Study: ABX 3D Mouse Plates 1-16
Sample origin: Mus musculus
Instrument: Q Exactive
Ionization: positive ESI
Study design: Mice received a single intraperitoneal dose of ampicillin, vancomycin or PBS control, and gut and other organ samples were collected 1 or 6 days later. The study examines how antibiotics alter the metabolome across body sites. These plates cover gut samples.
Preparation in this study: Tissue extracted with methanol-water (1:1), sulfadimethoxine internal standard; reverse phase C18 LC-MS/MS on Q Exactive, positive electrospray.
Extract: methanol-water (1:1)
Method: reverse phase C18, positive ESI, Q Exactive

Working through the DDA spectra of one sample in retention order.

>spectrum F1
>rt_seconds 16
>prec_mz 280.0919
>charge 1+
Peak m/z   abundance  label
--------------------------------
86.0966    157        C5H12N+
104.1071   770        C5H14NO+ choline
199.9904   22
221.0190   999        C5H11NaO6P+ from *CCOP(=O)([O-])OCC(O)CO
222.0223   25
280.0922   348        C8H20NNaO6P+ precursor
//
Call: [M+Na]+ of C8H20NO6P: Glycero-3-phosphocholine, C[N+](C)(C)CCOP(=O)([O-])OCC(O)CO. Class: Glycerophospholipids.
Chance of each structure for C8H20NO6P [M+Na]+: Glycero-3-phosphocholine, C[N+](C)(C)CCOP(=O)([O-])OCC(O)CO: 98% | something else: 2%

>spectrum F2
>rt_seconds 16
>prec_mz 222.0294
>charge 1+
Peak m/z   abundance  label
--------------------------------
56.0501    192        C3H6N+
60.0450    196        C2H6NO+
72.0812    361        C4H10N+
74.0605    593        C3H8NO+
84.0812    75         C5H10N+
86.0967    970        C5H12N+
104.0530   273
104.1072   377        C5H14NO+ choline
106.0501   80
120.0658   210
162.9561   935        C2H5KO4P+
181.9799   78
184.0127   147
197.9519   200
198.9853   127
199.9906   141
215.9626   130
222.0301   999        C5H14KNO4P+ precursor
//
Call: [M+K]+ of C5H14NO4P: Phosphocholine, C[N+](C)(C)CCOP(=O)([O-])O.
Chance of each structure for C5H14NO4P [M+K]+: Phosphocholine, C[N+](C)(C)CCOP(=O)([O-])O: 93% | something else: 7%

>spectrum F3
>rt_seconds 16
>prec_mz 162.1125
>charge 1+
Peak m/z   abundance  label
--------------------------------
60.0813    248        C3H10N+
84.0446    9
85.0286    80         C4H5O2+
102.0914   82         C5H12NO+
103.0390   330        C4H7O3+
104.0423   7
162.1126   999        C7H16NO3+ precursor
//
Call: Composition C7H16NO3+; not identified further.

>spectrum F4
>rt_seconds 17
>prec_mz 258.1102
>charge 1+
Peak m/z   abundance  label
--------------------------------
60.0813    25         C3H10N+
86.0966    65         C5H12N+
104.1071   999        C5H14NO+
105.1103   21
125.0000   101        C2H6O4P+
184.0735   73         C5H15NO4P+
258.1103   134        C8H21NO6P+ precursor
//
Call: Glycero-3-phosphocholine, C8H21NO6P, [M]+, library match (level 2). SMILES C[N+](C)(C)CCOP(=O)(O)OCC(O)CO

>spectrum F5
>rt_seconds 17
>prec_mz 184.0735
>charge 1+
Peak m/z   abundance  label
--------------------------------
60.0813    129        C3H10N+
71.0733    20
86.0966    622        C5H12N+
98.9843    25         H4O4P+
104.1071   18
125.0000   421        C2H6O4P+
184.0736   999        C5H15NO4P+ precursor
//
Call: Composition C5H15NO4P+; not identified further.
Chance of each structure for C5H14NO4P [M]+: Phosphocholine, C[N+](C)(C)CCOP(=O)([O-])O: 48% | something else: 52%

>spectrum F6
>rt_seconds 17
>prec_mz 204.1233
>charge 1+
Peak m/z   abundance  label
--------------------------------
60.0813    150        C3H10N+ protonated trimethylamine
85.0286    999        C4H5O2+ acylcarnitine marker
144.1021   35         C7H14NO2+
145.0497   136        C6H9O4+ from *CC(CC(=O)O)OC(C)=O
204.1233   303        C9H18NO4+ precursor
//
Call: Acetylcarnitine, C9H18NO4, [M]+, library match (level 2). SMILES CC(=O)OC(CC(=O)O)C[N+](C)(C)C

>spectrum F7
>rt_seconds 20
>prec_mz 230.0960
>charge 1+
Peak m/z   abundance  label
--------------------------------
60.0813    335        C3H10N+
70.0656    233        C4H8N+
72.0812    627        C4H10N+
83.0607    117        C4H7N2+
84.0447    509        C4H6NO+
84.0811    82         C5H10N+
86.0967    374        C5H12N+
118.0865   330        C5H12NO2+
120.0658   56
127.0327   999        C5H7N2S+
129.1028   65         C6H13N2O+
138.0917   58         C8H12NO+
142.0867   108        C7H12NO2+
172.9529   59
183.1133   495        C9H15N2O2+
184.1171   83
186.1064   527        C8H16N3S+
230.0961   141        C9H16N3O2S+ precursor
//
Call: Composition C9H16N3O2S+; not identified further.

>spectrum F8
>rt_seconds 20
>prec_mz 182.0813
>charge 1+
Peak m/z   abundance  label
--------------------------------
91.0544    73         C7H7+
95.0493    32         C6H7O+
119.0494   235        C8H7O+
123.0442   394        C7H7O2+
136.0760   999        C8H10NO+
137.0795   39
147.0443   202        C9H7O2+
159.0135   32
165.0550   367        C9H9O3+
182.0815   25         C9H12NO3+ precursor
//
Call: C9H11NO3, seen as [M+H]+. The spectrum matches Tyrosine, NC(Cc1ccc(O)cc1)C(=O)O (MSI level 2).

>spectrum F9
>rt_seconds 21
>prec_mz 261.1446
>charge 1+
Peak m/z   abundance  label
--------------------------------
83.0606    47
84.0446    82         C4H6NO+
84.0810    263        C5H10N+
85.0286    23         C4H5O2+
85.0843    21
86.0966    999        C5H12N+
87.0998    38
129.1024   60         C6H13N2O+
130.0501   256        C5H8NO3+
147.0766   362        C5H11N2O3+
147.1129   37         C6H15N2O2+
148.0607   148        C5H10NO4+
148.0795   35
150.0585   24
167.0817   31
243.1699   22
261.1436   54         C11H21N2O5+ precursor
//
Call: Formula C11H20N2O5, ion [M+H]+. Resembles Leu-Glu (CC(C)CC(N)C(=O)NC(CCC(=O)O)C(=O)O) but not peak for peak; possibly an isomer. Belongs to Carboxylic acids and derivatives.

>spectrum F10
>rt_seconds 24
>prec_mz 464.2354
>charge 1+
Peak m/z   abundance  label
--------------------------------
55.0549    28
60.0449    50         C2H6NO+
72.0812    999        C4H10N+
120.0658   92         C4H10NO3+
131.0818   54         C5H11N2O2+
141.0662   54         C6H9N2O2+
159.0769   89         C6H11N2O3+
159.1131   84         C7H15N2O2+
171.0768   144        C7H11N2O3+
187.1082   98         C8H15N2O3+
189.0874   132        C7H13N2O4+
207.0983   121        C7H15N2O5+
240.1347   203        C11H18N3O3+
252.0731   125        C9H10N5O4+
270.1455   43         C12H20N3O4+
327.1667   30
345.1782   37
428.2134   30
//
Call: Likely formula C18H33N5O9 ([M+H]+, ion C18H34N5O9+). Class: Polypeptides.
Chance of each structure for C18H33N5O9 [M+H]+: CC(N)C(=O)NC(CO)C(=O)NC(C(=O)NC(CO)C(=O)NC(C(=O)O)C(C)O)C(C)C (in silico): 12% | something else: 88%

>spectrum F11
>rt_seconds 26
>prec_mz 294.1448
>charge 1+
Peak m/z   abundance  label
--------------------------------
84.0446    201        C4H6NO+
84.0810    999        C5H10N+
101.1075   61         C5H13N2+
120.0810   991        C8H10N+
129.1025   252        C6H13N2O+
130.0501   407        C5H8NO3+
130.0867   59         C6H12NO2+
136.0760   265
137.0794   49
147.0767   626        C5H11N2O3+
147.1130   100        C6H15N2O2+
165.0550   116
165.1024   43         C9H13N2O+
182.0816   149
247.1080   120
277.1187   54         C14H17N2O4+
277.1552   68
294.1450   89         C14H20N3O4+ precursor
//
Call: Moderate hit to Phe-Gln, NC(=O)CCC(NC(=O)C(N)Cc1ccccc1)C(=O)O; C14H19N3O4 as [M+H]+. The formula is firmer than the structure. Class: Organic acids and derivatives / Carboxylic acids and derivatives.

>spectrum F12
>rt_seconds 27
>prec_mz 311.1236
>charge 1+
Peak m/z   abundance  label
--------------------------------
70.0656    171
72.0811    67
83.0607    333        C4H7N2+
84.0447    625        C4H6NO+
84.0810    154        C5H10N+
101.0712   80         C4H9N2O+
102.0550   84         C4H8NO2+ from *C(N)CCC(=O)O
136.0761   999        C8H10NO+ tyrosine immonium
137.0798   83
165.0551   439        C9H9O3+ from *C(Cc1ccc(O)cc1)C(=O)O
182.0816   765        C9H12NO3+ from *NC(Cc1ccc(O)cc1)C(=O)O
183.0850   83
202.0866   88         C12H12NO2+
213.1238   115        C10H17N2O3+
247.1081   664        C13H15N2O3+
248.1123   79
292.1296   406
293.1105   313
//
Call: [M+H]+, C14H18N2O6, NC(CCC(=O)O)C(=O)NC(Cc1ccc(O)cc1)C(=O)O, alpha-Glutamyl-Tyrosine [level 2] No standard was run, so an isomer is possible.
